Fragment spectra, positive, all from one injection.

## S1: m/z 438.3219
m=87.0457 i=5; m=100.0739 i=3; m=110.0611 i=2; m=121.1007 i=2;
m=128.0702 i=47 [C6H10NO2+]; m=129.0740 i=5; m=146.0813 i=100 [C6H12NO3+]; m=147.0843 i=5;
m=320.2629 i=3; m=338.2684 i=9 [C20H36NO3+]; m=421.3208 i=2; m=422.3274 i=13;
m=435.2768 i=13; m=436.2769 i=5
Best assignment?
The ion is C25H44NO5+. Observed at 351 s.

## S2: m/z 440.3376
m=87.0449 i=3; m=128.0704 i=26 [C6H10NO2+]; m=146.0807 i=43 [C6H12NO3+]; m=147.0841 i=3;
m=278.2490 i=2; m=294.2417 i=2; m=322.2741 i=7 [C20H36NO2+]; m=323.2777 i=2;
m=336.2893 i=4; m=338.2697 i=2; m=362.3051 i=2; m=364.2853 i=7 [C22H38NO3+ (loss of C3H8O2)];
m=380.2796 i=3; m=420.3111 i=5; m=422.3268 i=100 [C25H44NO4+ (loss of H2O)]; m=423.3298 i=30;
m=424.3328 i=4; m=438.3216 i=50; m=440.3358 i=11 [C25H46NO5+ precursor]
Annotation?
The ion is C25H46NO5+. Observed at 356 s.

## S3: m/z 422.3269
m=81.0703 i=6 [C6H9+]; m=87.0447 i=4 [C4H7O2+]; m=95.0862 i=8 [C7H11+]; m=100.0737 i=2;
m=109.1017 i=3; m=119.0848 i=3; m=121.1005 i=3; m=124.0762 i=3;
m=128.0705 i=45 [C6H10NO2+]; m=129.0740 i=4; m=132.0644 i=5; m=133.1020 i=3;
m=135.1170 i=6; m=146.0813 i=75 [C6H12NO3+]; m=147.0830 i=5; m=217.1965 i=3;
m=260.2411 i=9; m=262.2499 i=9; m=278.1906 i=3; m=278.2476 i=100 [C18H32NO+];
m=279.2512 i=16; m=306.2374 i=5; m=308.2574 i=37; m=320.2599 i=5 [C20H34NO2+];
m=322.2726 i=22; m=323.2758 i=4; m=324.2527 i=46 [C19H34NO3+ (loss of C6H10O)]; m=325.2499 i=5;
m=336.2886 i=9; m=362.3111 i=3; m=364.2863 i=6 [C22H38NO3+ (loss of C3H6O)]; m=402.3016 i=6;
m=404.3223 i=3; m=408.3150 i=3; m=420.3109 i=7; m=422.3269 i=93 [C25H44NO4+ precursor]
Best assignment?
The ion is C25H44NO4+. Another ion of the same compound would help confirm this. Observed at 360 s.

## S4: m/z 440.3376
m=87.0445 i=3; m=98.0607 i=7 [C5H8NO+]; m=121.1016 i=3; m=124.0752 i=4;
m=128.0703 i=11 [C6H10NO2+]; m=135.1168 i=3; m=146.0811 i=19 [C6H12NO3+]; m=322.2739 i=100 [C20H36NO2+];
m=323.2774 i=24; m=324.2807 i=3; m=338.2693 i=6 [C20H36NO3+]; m=364.2844 i=3;
m=422.3265 i=49 [C25H44NO4+ (loss of H2O)]; m=423.3307 i=14; m=438.3214 i=5; m=440.3369 i=9 [C25H46NO5+ precursor]
Best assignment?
Tentative composition C25H46NO5+. Observed at 361 s.

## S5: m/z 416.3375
m=87.0449 i=3; m=128.0707 i=21 [C6H10NO2+]; m=146.0812 i=31 [C6H12NO3+]; m=147.0844 i=2;
m=254.2478 i=6 [C16H32NO+]; m=270.2436 i=6 [C16H32NO2+]; m=280.2639 i=2; m=296.2602 i=8;
m=297.2629 i=2; m=298.2740 i=12 [C18H36NO2+]; m=310.2757 i=2; m=312.2887 i=3;
m=314.2685 i=3; m=340.2857 i=8 [C20H38NO3+ (loss of C3H8O2)]; m=356.2824 i=3; m=396.3106 i=9;
m=397.3162 i=2; m=398.3266 i=100 [C23H44NO4+ (loss of H2O)]; m=399.3306 i=25; m=400.3329 i=4;
m=414.3216 i=59; m=416.3350 i=11 [C23H46NO5+ precursor]
Identity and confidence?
C23H46NO5+; most likely C23H45NO5 as [M+H]+. No structure assigned. Observed at 362 s.

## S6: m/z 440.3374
m=87.0454 i=2; m=98.0607 i=7 [C5H8NO+]; m=121.1009 i=2; m=124.0758 i=4 [C7H10NO+];
m=128.0701 i=7 [C6H10NO2+]; m=135.1168 i=2; m=146.0808 i=11 [C6H12NO3+]; m=322.2742 i=100 [C20H36NO2+];
m=323.2772 i=25; m=324.2796 i=2; m=338.2689 i=13 [C20H36NO3+]; m=339.2699 i=3;
m=422.3263 i=30 [C25H44NO4+ (loss of H2O)]; m=423.3293 i=9; m=438.3200 i=3; m=440.3387 i=7 [C25H46NO5+ precursor]
Annotation?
Tentative composition C25H46NO5+. Observed at 363 s.

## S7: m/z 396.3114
m=86.0600 i=2; m=87.0446 i=4 [C4H7O2+]; m=95.0858 i=2; m=98.0596 i=2;
m=100.0759 i=2; m=104.0699 i=6 [C4H10NO2+]; m=109.1013 i=2; m=119.0856 i=2;
m=124.0759 i=2; m=128.0703 i=41 [C6H10NO2+]; m=129.0741 i=3; m=131.0823 i=2;
m=135.1153 i=2; m=146.0813 i=66 [C6H12NO3+]; m=147.0830 i=6; m=188.0937 i=2;
m=252.2319 i=4 [C16H30NO+]; m=254.2477 i=7 [C16H32NO+]; m=278.2453 i=2; m=280.2623 i=14;
m=281.2635 i=2; m=296.2587 i=16 [C18H34NO2+]; m=297.2625 i=4; m=298.2670 i=4;
m=310.2735 i=6 [C19H36NO2+ (loss of C4H6O2)]; m=320.2583 i=2; m=322.2790 i=3; m=336.2909 i=2;
m=338.2723 i=5; m=360.2855 i=2; m=376.2863 i=2; m=378.3005 i=4 [C23H40NO3+ (loss of H2O)];
m=380.3156 i=23; m=381.3193 i=4; m=394.2496 i=2; m=396.3110 i=100 [C23H42NO4+ precursor]
Which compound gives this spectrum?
The ion is C23H42NO4+. Observed at 364 s.

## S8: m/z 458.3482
m=81.0333 i=2; m=81.0715 i=3; m=86.0614 i=2; m=98.0604 i=17 [C5H8NO+];
m=103.0400 i=2; m=121.1019 i=3; m=124.0756 i=3; m=136.0641 i=2;
m=137.0632 i=2; m=142.0862 i=5 [C7H12NO2+]; m=154.0866 i=9 [C8H12NO2+]; m=210.2183 i=3;
m=219.2098 i=6; m=230.2476 i=19 [C14H32NO+]; m=231.2508 i=3; m=236.2381 i=4 [C16H30N+];
m=254.2486 i=6 [C16H32NO+]; m=278.2479 i=6 [C18H32NO+]; m=296.2586 i=81 [C18H34NO2+]; m=297.2619 i=16;
m=298.2697 i=2; m=322.2734 i=28 [C20H36NO2+]; m=323.2775 i=7; m=336.2909 i=3;
m=338.3041 i=2; m=340.2846 i=100 [C20H38NO3+]; m=341.2875 i=21; m=368.2744 i=3;
m=380.3155 i=3; m=420.3166 i=2; m=422.3224 i=2; m=438.3339 i=2;
m=440.3319 i=2; m=455.3188 i=8; m=456.3342 i=7; m=458.3483 i=6 [C25H48NO6+ precursor]
What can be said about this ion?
The ion is C25H48NO6+. Observed at 367 s.

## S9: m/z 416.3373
m=87.0438 i=2; m=98.0599 i=11 [C5H8NO+]; m=128.0705 i=9 [C6H10NO2+]; m=146.0813 i=10 [C6H12NO3+];
m=212.2371 i=9 [C14H30N+]; m=254.2472 i=14 [C16H32NO+]; m=255.2510 i=3; m=280.2634 i=13 [C18H34NO+];
m=281.2673 i=2; m=296.2586 i=6 [C18H34NO2+]; m=298.2741 i=100 [C18H36NO2+]; m=299.2774 i=20;
m=314.2681 i=6; m=340.2870 i=3; m=398.3281 i=38 [C23H44NO4+ (loss of H2O)]; m=399.3307 i=10;
m=414.3217 i=4; m=416.3382 i=7 [C23H46NO5+ precursor]
What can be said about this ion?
Tentative composition C23H46NO5+. Observed at 368 s.

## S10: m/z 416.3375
m=86.0605 i=2; m=87.0434 i=3; m=98.0603 i=12 [C5H8NO+]; m=128.0701 i=6 [C6H10NO2+];
m=146.0806 i=13 [C6H12NO3+]; m=212.2367 i=8 [C14H30N+]; m=228.2319 i=2; m=254.2479 i=8 [C16H32NO+];
m=280.2633 i=12 [C18H34NO+]; m=296.2579 i=11 [C18H34NO2+]; m=297.2593 i=2; m=298.2738 i=100 [C18H36NO2+];
m=299.2761 i=20; m=300.2784 i=2; m=314.2699 i=6 [C18H36NO3+]; m=398.3269 i=35 [C23H44NO4+ (loss of H2O)];
m=399.3322 i=9; m=414.3250 i=3; m=416.3351 i=6 [C23H46NO5+ precursor]
Annotation?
Tentative composition C23H46NO5+. Observed at 369 s.

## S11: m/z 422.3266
m=86.0610 i=5 [C4H8NO+]; m=87.0456 i=6; m=121.1010 i=1; m=128.0708 i=37 [C6H10NO2+];
m=129.0732 i=4; m=132.0651 i=8 [C5H10NO3+]; m=135.1164 i=2; m=146.0813 i=67 [C6H12NO3+];
m=147.0848 i=7; m=278.2488 i=10 [C18H32NO+]; m=279.2406 i=1; m=322.2749 i=4 [C20H36NO2+];
m=323.2789 i=2; m=324.2545 i=4 [C19H34NO3+ (loss of C6H10O)]; m=334.2771 i=2; m=336.2885 i=8;
m=337.2950 i=2; m=362.3082 i=2; m=364.2862 i=2; m=404.3122 i=2;
m=420.3126 i=3; m=422.3269 i=100 [C25H44NO4+ precursor]
Identity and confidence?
Tentative composition C25H44NO4+. Observed at 371 s.

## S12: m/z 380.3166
m=74.0622 i=1; m=86.0607 i=9 [C4H8NO+]; m=93.0713 i=2; m=95.0857 i=2 [C7H11+];
m=98.0605 i=1; m=104.0706 i=40 [C4H10NO2+]; m=105.0749 i=3; m=107.0859 i=2 [C8H11+];
m=121.0985 i=1; m=128.0691 i=1; m=133.1014 i=1; m=146.0818 i=4 [C6H12NO3+];
m=280.2642 i=26 [C18H34NO+]; m=281.2649 i=5; m=294.2803 i=1; m=320.2929 i=2;
m=322.2734 i=7 [C20H36NO2+ (loss of C3H6O)]; m=323.2790 i=1; m=362.3100 i=2; m=363.3024 i=1;
m=364.3176 i=1; m=377.2615 i=1; m=380.3161 i=100 [C23H42NO3+ precursor]
Best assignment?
The ion is C23H42NO3+. Observed at 373 s.

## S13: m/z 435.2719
m=98.0620 i=1; m=121.0992 i=1; m=125.0195 i=1; m=128.0702 i=1;
m=146.0815 i=1; m=147.1158 i=1; m=280.2656 i=1; m=331.2237 i=1 [C19H32NaO3+];
m=333.2393 i=14 [C19H34NaO3+]; m=334.2436 i=3; m=338.2686 i=1; m=357.2398 i=7 [C21H34NaO3+ (loss of C2H6O3)];
m=358.2439 i=2; m=373.2343 i=2 [C21H34NaO4+ (loss of C2H6O2)]; m=374.2415 i=1; m=375.2505 i=11 [C21H36NaO4+ (loss of C2H4O2)];
m=376.2558 i=2; m=377.2631 i=1; m=422.3220 i=1; m=432.3080 i=1;
m=433.2548 i=7; m=433.3057 i=1; m=435.2715 i=100 [C23H40NaO6+ precursor]
Best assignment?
C23H40NaO6+; most likely C23H40O6 as [M+Na]+. No structure assigned. Observed at 374 s.

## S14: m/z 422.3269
m=86.0604 i=2; m=87.0445 i=4 [C4H7O2+]; m=100.0759 i=3; m=124.0757 i=2;
m=128.0703 i=36 [C6H10NO2+]; m=129.0744 i=2; m=146.0809 i=65 [C6H12NO3+]; m=147.0846 i=5;
m=188.0911 i=2; m=278.2469 i=3; m=322.2743 i=20 [C20H36NO2+]; m=323.2772 i=5;
m=336.2897 i=5 [C21H38NO2+ (loss of C4H6O2)]; m=362.3044 i=1; m=364.2840 i=2; m=422.3266 i=100 [C25H44NO4+ precursor]
What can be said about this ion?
Tentative composition C25H44NO4+. Observed at 376 s.

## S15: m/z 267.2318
m=67.0554 i=7; m=69.0723 i=5; m=71.0508 i=3; m=79.0552 i=18 [C6H7+];
m=81.0704 i=40 [C6H9+]; m=82.0753 i=3; m=83.0867 i=5; m=85.0651 i=3;
m=87.0463 i=3; m=91.0539 i=9 [C7H7+]; m=93.0701 i=30 [C7H9+]; m=95.0861 i=100 [C7H11+];
m=96.0892 i=6; m=97.0642 i=3; m=99.0809 i=4; m=105.0463 i=7;
m=105.0708 i=9 [C8H9+]; m=107.0851 i=24 [C8H11+]; m=109.1015 i=49 [C8H13+]; m=110.1049 i=5;
m=119.0862 i=7 [C9H11+]; m=121.1010 i=20; m=122.1055 i=3; m=123.1169 i=18 [C9H15+];
m=133.1012 i=11 [C10H13+]; m=135.1162 i=28; m=137.1325 i=7 [C10H17+]; m=147.1170 i=5;
m=149.1323 i=25 [C11H17+]; m=161.1306 i=4; m=163.1497 i=4; m=175.1485 i=5;
m=191.1787 i=3; m=231.2100 i=4; m=249.2225 i=10 [C17H29O+ (loss of H2O)]; m=267.2302 i=9 [C17H31O2+ precursor]
Identity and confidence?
The ion is C17H31O2+. Observed at 377 s.

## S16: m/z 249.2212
m=67.0553 i=19 [C5H7+]; m=69.0730 i=5; m=79.0557 i=36; m=81.0710 i=78;
m=82.0737 i=4; m=83.0497 i=11 [C5H7O+]; m=83.0861 i=4 [C6H11+]; m=91.0542 i=25 [C7H7+];
m=92.0570 i=3; m=93.0701 i=43 [C7H9+]; m=95.0506 i=7; m=95.0861 i=100 [C7H11+];
m=96.0883 i=6; m=97.0645 i=5 [C6H9O+]; m=97.1006 i=4; m=105.0442 i=16;
m=105.0698 i=25 [C8H9+]; m=107.0860 i=46 [C8H11+]; m=108.0883 i=5; m=109.0645 i=5 [C7H9O+];
m=109.1016 i=45 [C8H13+]; m=110.1056 i=4; m=119.0665 i=4; m=119.0865 i=23 [C9H11+];
m=121.1019 i=33; m=123.1159 i=9; m=133.1020 i=24 [C10H13+]; m=135.1165 i=30;
m=136.1187 i=4; m=137.0946 i=4; m=147.1162 i=15 [C11H15+]; m=149.1323 i=22 [C11H17+];
m=161.1303 i=6; m=189.1620 i=4; m=231.2128 i=7; m=249.2208 i=22 [C17H29O+ precursor]
Annotation?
The ion is C17H29O+. Observed at 379 s.

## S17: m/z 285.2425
m=67.0560 i=13; m=69.0697 i=4; m=71.0531 i=2; m=79.0557 i=29;
m=80.0599 i=3; m=81.0705 i=65 [C6H9+]; m=83.0854 i=4 [C6H11+]; m=91.0549 i=23 [C7H7+];
m=92.0592 i=2; m=93.0702 i=43 [C7H9+]; m=94.0750 i=5; m=95.0490 i=5 [C6H7O+];
m=95.0860 i=100 [C7H11+]; m=96.0888 i=5; m=97.0633 i=2; m=105.0443 i=12;
m=105.0696 i=16 [C8H9+]; m=106.0757 i=2; m=107.0855 i=33 [C8H11+]; m=108.0908 i=3;
m=109.1011 i=38 [C8H13+]; m=110.1037 i=4; m=119.0594 i=4; m=119.0855 i=9 [C9H11+];
m=121.1011 i=29; m=122.1036 i=3; m=123.1168 i=8 [C9H15+]; m=131.0859 i=2;
m=133.1003 i=6; m=135.1156 i=24; m=136.1208 i=2; m=137.1342 i=3;
m=147.1178 i=5 [C11H15+]; m=149.1330 i=10 [C11H17+]; m=200.1423 i=2; m=201.0531 i=4
What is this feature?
The ion is C17H33O3+. Observed at 379 s.

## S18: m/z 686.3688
m=76.0232 i=4; m=95.0497 i=5 [C6H7O+]; m=95.0856 i=4; m=113.0599 i=6 [C6H9O2+];
m=121.1013 i=4; m=123.1171 i=4; m=133.1003 i=3; m=135.1178 i=4;
m=137.1327 i=4; m=144.0115 i=5 [C5H6NO2S+]; m=145.0611 i=4 [C5H9N2O3+]; m=147.1178 i=4;
m=162.0215 i=32; m=179.0483 i=71 [C5H11N2O3S+]; m=180.0513 i=6; m=181.0457 i=4;
m=205.1577 i=5; m=219.2108 i=6 [C16H27+]; m=233.0591 i=22; m=245.0590 i=4;
m=283.2426 i=6 [C21H31+]; m=301.2521 i=100 [C21H33O+]; m=302.2562 i=24; m=308.0910 i=24;
m=319.2635 i=11 [C21H35O2+]; m=359.2412 i=6 [C23H35OS+]; m=436.2874 i=4; m=437.2787 i=5;
m=479.2935 i=6 [C26H43N2O4S+]; m=539.3146 i=12 [C28H47N2O6S+]; m=540.3167 i=5; m=557.3260 i=8 [C28H49N2O7S+];
m=593.3245 i=3; m=611.3364 i=23 [C31H51N2O8S+ (loss of C2H5NO2)]; m=612.3398 i=10; m=686.3669 i=13 [C33H56N3O10S+ precursor]
Which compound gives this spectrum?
C33H56N3O10S+; most likely C33H55N3O10S as [M+H]+. No structure assigned. Observed at 380 s.

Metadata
Source given for the study: food metagenome
Acquired on: maXis
Sample metadata: material: avocado; method: dilution 1x
Study: GFOP - subsets - Qemistree
MassIVE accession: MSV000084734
